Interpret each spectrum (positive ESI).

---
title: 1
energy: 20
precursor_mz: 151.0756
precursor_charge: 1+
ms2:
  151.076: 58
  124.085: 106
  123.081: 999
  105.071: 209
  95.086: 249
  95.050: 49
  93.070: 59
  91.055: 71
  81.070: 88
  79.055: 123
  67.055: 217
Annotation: Composition C9H11O2+; not identified further. Retention 167 s.
Peak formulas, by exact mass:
m/z 67.055 C5H7+ (loss of C4H4O2)
m/z 79.055 C6H7+ (loss of C3H4O2)
m/z 81.070 C6H9+ (loss of C3H2O2)
m/z 91.055 C7H7+ (loss of C2H4O2)
m/z 93.070 C7H9+ (loss of C2H2O2)
m/z 95.050 C6H7O+ (loss of C3H4O)
m/z 95.086 C7H11+ (loss of C2O2)
m/z 105.071 C8H9+ (loss of CH2O2)
m/z 123.081 C8H11O+ (loss of CO)
m/z 151.076 C9H11O2+ (precursor)

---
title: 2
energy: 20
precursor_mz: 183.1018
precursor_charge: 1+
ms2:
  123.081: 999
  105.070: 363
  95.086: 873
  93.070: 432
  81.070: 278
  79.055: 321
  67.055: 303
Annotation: Composition C10H15O3+; not identified further. Retention 169 s.
Peak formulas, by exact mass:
m/z 67.055 C5H7+
m/z 79.055 C6H7+
m/z 81.070 C6H9+
m/z 93.070 C7H9+ (loss of C3H6O3)
m/z 95.086 C7H11+ (loss of C3H4O3)
m/z 105.070 C8H9+ (loss of C2H6O3)
m/z 123.081 C8H11O+ (loss of C2H4O2)

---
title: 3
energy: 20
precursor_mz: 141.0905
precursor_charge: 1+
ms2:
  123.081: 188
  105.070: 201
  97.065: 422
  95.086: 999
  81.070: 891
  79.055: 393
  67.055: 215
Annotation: Composition C8H13O2+; not identified further. Retention 169 s.
Peak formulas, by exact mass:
m/z 67.055 C5H7+ (loss of C3H6O2)
m/z 79.055 C6H7+ (loss of C2H6O2)
m/z 81.070 C6H9+ (loss of C2H4O2)
m/z 95.086 C7H11+ (loss of CH2O2)
m/z 97.065 C6H9O+ (loss of C2H4O)
m/z 105.070 C8H9+ (loss of 2 H2O)
m/z 123.081 C8H11O+ (loss of H2O)

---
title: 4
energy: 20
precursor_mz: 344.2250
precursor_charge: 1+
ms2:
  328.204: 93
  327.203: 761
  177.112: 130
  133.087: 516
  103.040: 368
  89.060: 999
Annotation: heptaethylene glycol, OCCOCCOCCOCCOCCOCCOCCO; C14H30O8, [M+NH4]+. No standard was run. Class: Organooxygen compounds. Retention 169 s.
Peak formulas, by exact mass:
m/z 89.060 C4H9O2+ (*CCOCCO)
m/z 103.040 C4H7O3+
m/z 133.087 C6H13O3+ (*CCOCCOCCO)
m/z 177.112 C8H17O4+ (*CCOCCOCCOCCO)
m/z 327.203 C14H31O8+ (loss of NH3)
Ranked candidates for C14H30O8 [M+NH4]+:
heptaethylene glycol, OCCOCCOCCOCCOCCOCCOCCO (0.94)
not listed (0.06)

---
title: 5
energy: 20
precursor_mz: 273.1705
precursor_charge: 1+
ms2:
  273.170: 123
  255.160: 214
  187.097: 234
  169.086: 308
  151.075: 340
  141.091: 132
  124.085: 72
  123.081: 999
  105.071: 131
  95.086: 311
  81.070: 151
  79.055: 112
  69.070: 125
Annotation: Composition C14H25O5+; not identified further. Retention 169 s.
Peak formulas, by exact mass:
m/z 69.070 C5H9+
m/z 79.055 C6H7+
m/z 81.070 C6H9+
m/z 95.086 C7H11+
m/z 105.071 C8H9+
m/z 123.081 C8H11O+
m/z 141.091 C8H13O2+
m/z 169.086 C9H13O3+
m/z 187.097 C9H15O4+ (loss of C5H10O)
m/z 255.160 C14H23O4+ (loss of H2O)
m/z 273.170 C14H25O5+ (precursor)

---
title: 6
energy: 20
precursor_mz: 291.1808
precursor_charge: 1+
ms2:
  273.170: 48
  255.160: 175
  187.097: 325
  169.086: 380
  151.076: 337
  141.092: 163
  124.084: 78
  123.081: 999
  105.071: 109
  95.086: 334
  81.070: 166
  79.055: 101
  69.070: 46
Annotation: Ion C14H27O6+, likely [M+H]+ of C14H26O6; structure open. Retention 170 s.
Peak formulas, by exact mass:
m/z 69.070 C5H9+
m/z 79.055 C6H7+
m/z 81.070 C6H9+
m/z 95.086 C7H11+
m/z 105.071 C8H9+
m/z 123.081 C8H11O+
m/z 141.092 C8H13O2+
m/z 151.076 C9H11O2+
m/z 187.097 C9H15O4+
m/z 255.160 C14H23O4+ (loss of 2 H2O)
m/z 273.170 C14H25O5+ (loss of H2O)

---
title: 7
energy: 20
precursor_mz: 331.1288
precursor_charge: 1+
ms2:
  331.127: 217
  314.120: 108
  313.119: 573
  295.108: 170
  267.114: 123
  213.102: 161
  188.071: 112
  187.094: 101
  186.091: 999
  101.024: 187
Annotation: Best ion formula, uncertain: C17H19N2O5+. Retention 173 s.
Peak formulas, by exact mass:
m/z 101.024 C4H5O3+
m/z 186.091 C12H12NO+
m/z 188.071 C11H10NO2+
m/z 213.102 C13H13N2O+
m/z 267.114 C16H15N2O2+ (loss of CH2O2 + H2O)
m/z 295.108 C17H15N2O3+ (loss of 2 H2O)
m/z 313.119 C17H17N2O4+ (loss of H2O)
m/z 331.127 C17H19N2O5+ (precursor)

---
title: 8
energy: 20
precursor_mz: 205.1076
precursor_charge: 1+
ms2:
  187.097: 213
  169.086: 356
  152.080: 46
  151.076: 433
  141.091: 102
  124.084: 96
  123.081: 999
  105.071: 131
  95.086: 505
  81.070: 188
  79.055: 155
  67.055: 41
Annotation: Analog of Hydroxysebacic acid (O=C(O)CCCCCCC(O)CC(=O)O); mass difference -14.0157, -CH2. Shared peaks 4, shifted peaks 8. Ion C9H17O5+, neutral C9H16O5. The formula is firmer than the structure. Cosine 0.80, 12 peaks. Retention 174 s.
Peak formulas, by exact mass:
m/z 67.055 C5H7+
m/z 79.055 C6H7+
m/z 81.070 C6H9+
m/z 95.086 C7H11+
m/z 105.071 C8H9+
m/z 123.081 C8H11O+ (loss of CH6O4)
m/z 141.091 C8H13O2+ (loss of CH2O2 + H2O)
m/z 151.076 C9H11O2+ (loss of 3 H2O)
m/z 169.086 C9H13O3+ (loss of 2 H2O)
m/z 187.097 C9H15O4+ (loss of H2O)

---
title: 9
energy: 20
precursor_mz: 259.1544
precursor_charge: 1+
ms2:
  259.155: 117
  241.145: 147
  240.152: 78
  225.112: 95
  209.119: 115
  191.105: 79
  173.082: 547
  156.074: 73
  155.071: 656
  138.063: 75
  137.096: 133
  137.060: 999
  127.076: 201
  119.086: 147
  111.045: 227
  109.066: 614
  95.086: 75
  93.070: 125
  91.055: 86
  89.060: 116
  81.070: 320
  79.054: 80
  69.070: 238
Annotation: Composition C13H23O5+; not identified further. Retention 178 s.
Peak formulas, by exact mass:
m/z 69.070 C5H9+
m/z 79.054 C6H7+
m/z 81.070 C6H9+
m/z 89.060 C4H9O2+
m/z 91.055 C7H7+
m/z 93.070 C7H9+
m/z 95.086 C7H11+
m/z 109.066 C7H9O+
m/z 111.045 C6H7O2+
m/z 119.086 C9H11+
m/z 127.076 C7H11O2+
m/z 137.060 C8H9O2+
m/z 137.096 C9H13O+
m/z 155.071 C8H11O3+
m/z 173.082 C8H13O4+ (loss of C5H10O)
m/z 209.119 C12H17O3+ (loss of CH6O2)
m/z 225.112 C12H17O4+ (loss of CH6O)
m/z 241.145 C13H21O4+ (loss of H2O)
m/z 259.155 C13H23O5+ (precursor)

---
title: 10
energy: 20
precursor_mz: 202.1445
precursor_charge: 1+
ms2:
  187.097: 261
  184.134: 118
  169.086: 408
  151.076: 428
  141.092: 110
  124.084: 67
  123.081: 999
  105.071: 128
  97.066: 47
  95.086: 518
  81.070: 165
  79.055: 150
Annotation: Composition C10H20NO3+; not identified further. Retention 180 s.
Peak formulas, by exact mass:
m/z 79.055 C6H7+
m/z 81.070 C6H9+
m/z 95.086 C7H11+
m/z 97.066 C6H9O+
m/z 105.071 C8H9+ (loss of C2H11NO3)
m/z 123.081 C8H11O+ (loss of C2H9NO2)
m/z 141.092 C8H13O2+ (loss of C2H7NO)
m/z 184.134 C10H18NO2+ (loss of H2O)

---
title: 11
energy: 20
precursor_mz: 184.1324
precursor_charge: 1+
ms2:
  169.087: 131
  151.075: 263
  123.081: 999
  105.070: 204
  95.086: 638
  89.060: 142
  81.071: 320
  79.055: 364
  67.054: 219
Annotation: Composition C10H18NO2+; not identified further. Retention 182 s.
Peak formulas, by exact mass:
m/z 67.054 C5H7+
m/z 79.055 C6H7+
m/z 81.071 C6H9+
m/z 95.086 C7H11+ (loss of C3H7NO2)
m/z 105.070 C8H9+ (loss of C2H9NO2)
m/z 123.081 C8H11O+ (loss of C2H7NO)

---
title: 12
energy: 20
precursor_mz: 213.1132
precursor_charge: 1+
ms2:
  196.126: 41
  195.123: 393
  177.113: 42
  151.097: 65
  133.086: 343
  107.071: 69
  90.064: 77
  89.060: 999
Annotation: Composition C11H17O4+; not identified further. May be an in-source fragment. Retention 185 s.
Peak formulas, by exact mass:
m/z 89.060 C4H9O2+
m/z 107.071 C4H11O3+
m/z 133.086 C6H13O3+ (loss of C5H4O)

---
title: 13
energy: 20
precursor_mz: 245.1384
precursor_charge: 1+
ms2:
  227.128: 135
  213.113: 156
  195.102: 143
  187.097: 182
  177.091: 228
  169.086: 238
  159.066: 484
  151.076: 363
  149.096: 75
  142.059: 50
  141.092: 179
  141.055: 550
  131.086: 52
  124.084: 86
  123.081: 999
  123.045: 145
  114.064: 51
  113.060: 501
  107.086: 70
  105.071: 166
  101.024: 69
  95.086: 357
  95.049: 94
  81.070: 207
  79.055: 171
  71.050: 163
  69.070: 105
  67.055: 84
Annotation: Composition C12H21O5+; not identified further. Retention 187 s.
Peak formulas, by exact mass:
m/z 67.055 C5H7+
m/z 69.070 C5H9+
m/z 71.050 C4H7O+
m/z 79.055 C6H7+
m/z 81.070 C6H9+
m/z 95.049 C6H7O+
m/z 95.086 C7H11+
m/z 101.024 C4H5O3+
m/z 105.071 C8H9+
m/z 107.086 C8H11+
m/z 113.060 C6H9O2+
m/z 123.045 C7H7O2+
m/z 123.081 C8H11O+
m/z 131.086 C10H11+
m/z 141.055 C7H9O3+
m/z 141.092 C8H13O2+
m/z 149.096 C10H13O+ (loss of C2H8O4)
m/z 151.076 C9H11O2+ (loss of C3H10O3)
m/z 159.066 C7H11O4+ (loss of C5H10O)
m/z 169.086 C9H13O3+ (loss of C3H8O2)
m/z 177.091 C11H13O2+ (loss of CH8O3)
m/z 187.097 C9H15O4+ (loss of C3H6O)
m/z 195.102 C11H15O3+ (loss of CH6O2)
m/z 213.113 C11H17O4+ (loss of CH4O)
m/z 227.128 C12H19O4+ (loss of H2O)

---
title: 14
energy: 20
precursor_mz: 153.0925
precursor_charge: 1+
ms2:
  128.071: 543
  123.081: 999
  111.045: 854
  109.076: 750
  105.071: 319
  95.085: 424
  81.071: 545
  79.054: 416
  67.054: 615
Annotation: Composition C9H13O2+; not identified further. Retention 190 s.
Peak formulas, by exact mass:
m/z 67.054 C5H7+ (loss of C4H6O2)
m/z 79.054 C6H7+ (loss of C3H6O2)
m/z 81.071 C6H9+ (loss of C3H4O2)
m/z 95.085 C7H11+ (loss of C2H2O2)
m/z 105.071 C8H9+ (loss of CH4O2)
m/z 111.045 C6H7O2+ (loss of C3H6)
m/z 123.081 C8H11O+ (loss of CH2O)

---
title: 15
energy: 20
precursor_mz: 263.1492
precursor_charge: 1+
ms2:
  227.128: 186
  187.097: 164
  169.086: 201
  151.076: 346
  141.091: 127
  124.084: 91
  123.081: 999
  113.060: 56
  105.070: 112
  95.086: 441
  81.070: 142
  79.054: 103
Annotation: Ion C12H23O6+, likely [M+H]+ of C12H22O6; structure open. Retention 197 s.
Peak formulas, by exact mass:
m/z 79.054 C6H7+
m/z 81.070 C6H9+
m/z 95.086 C7H11+
m/z 105.070 C8H9+
m/z 113.060 C6H9O2+
m/z 123.081 C8H11O+
m/z 141.091 C8H13O2+
m/z 151.076 C9H11O2+
m/z 169.086 C9H13O3+ (loss of C3H10O3)
m/z 187.097 C9H15O4+ (loss of C3H8O2)
m/z 227.128 C12H19O4+ (loss of 2 H2O)

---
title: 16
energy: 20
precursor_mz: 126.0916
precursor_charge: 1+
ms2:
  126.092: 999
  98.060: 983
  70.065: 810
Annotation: Composition C7H12NO+; not identified further. May be an in-source fragment. Retention 203 s.
Peak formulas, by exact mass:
m/z 70.065 C4H8N+ (loss of C3H4O)
m/z 98.060 C5H8NO+ (loss of C2H4)
m/z 126.092 C7H12NO+ (precursor)

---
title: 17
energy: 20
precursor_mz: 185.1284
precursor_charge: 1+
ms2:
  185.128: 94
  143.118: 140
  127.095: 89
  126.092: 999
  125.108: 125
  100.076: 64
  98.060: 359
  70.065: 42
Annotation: Composition C9H17N2O2+; not identified further. Retention 205 s.
Peak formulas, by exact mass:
m/z 70.065 C4H8N+
m/z 98.060 C5H8NO+ (loss of C4H9NO)
m/z 100.076 C5H10NO+ (loss of C4H7NO)
m/z 125.108 C7H13N2+ (loss of C2H4O2)
m/z 126.092 C7H12NO+ (loss of C2H5NO)
m/z 143.118 C7H15N2O+ (loss of C2H2O)
m/z 185.128 C9H17N2O2+ (precursor)

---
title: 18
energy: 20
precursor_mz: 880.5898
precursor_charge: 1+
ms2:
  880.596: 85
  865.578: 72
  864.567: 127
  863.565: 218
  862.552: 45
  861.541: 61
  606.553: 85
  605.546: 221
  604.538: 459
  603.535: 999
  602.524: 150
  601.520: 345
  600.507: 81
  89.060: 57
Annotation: PI 36:2, C45H83O13P, [M+NH4]+; phosphatidylinositol by its class-specific fragments. Retention 208 s.
Peak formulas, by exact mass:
m/z 601.520 C39H69O4+
m/z 603.535 C39H71O4+
m/z 863.565 C45H84O13P+ (loss of NH3)
m/z 864.567 C44H83NO13P+ (loss of CH4)
m/z 880.596 C45H87NO13P+ (precursor)

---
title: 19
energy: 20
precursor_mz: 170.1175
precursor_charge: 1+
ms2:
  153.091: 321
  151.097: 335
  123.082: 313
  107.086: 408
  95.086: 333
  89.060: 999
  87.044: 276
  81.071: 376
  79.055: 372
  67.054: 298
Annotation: Composition C9H16NO2+; not identified further. Retention 214 s.
Peak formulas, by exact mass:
m/z 67.054 C5H7+
m/z 79.055 C6H7+ (loss of C3H9NO2)
m/z 81.071 C6H9+ (loss of C3H7NO2)
m/z 87.044 C4H7O2+ (loss of C5H9N)
m/z 95.086 C7H11+ (loss of C2H5NO2)
m/z 107.086 C8H11+ (loss of CH5NO2)
m/z 123.082 C8H11O+ (loss of CH5NO)
m/z 153.091 C9H13O2+ (loss of NH3)

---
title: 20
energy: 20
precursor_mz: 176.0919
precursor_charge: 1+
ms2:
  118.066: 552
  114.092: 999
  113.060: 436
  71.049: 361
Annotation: Composition C7H14NO4+; not identified further. Retention 217 s.
Peak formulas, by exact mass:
m/z 71.049 C4H7O+
m/z 113.060 C6H9O2+ (loss of CH5NO2)
m/z 114.092 C6H12NO+ (loss of CH2O3)
Ranked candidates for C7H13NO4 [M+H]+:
2-aminoheptanedioic acid, NC(CCCCC(=O)O)C(=O)O (0.11)
not listed (0.89)

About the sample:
Organism: Homo sapiens
Instrument: Bruker Impact II QqTOF
Study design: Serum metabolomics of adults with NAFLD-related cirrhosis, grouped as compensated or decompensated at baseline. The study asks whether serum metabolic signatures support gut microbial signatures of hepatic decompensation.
This injection: method: HILIC; SeQuant ZIC-pHILIC Column; Bruker Impact II QqTOF; clinical group: decompensated NAFLD-related cirrhosis; material: serum; chromatography: HILIC; SeQuant ZIC-pHILIC Column
Title: Cirrhosis-related metabolomics study
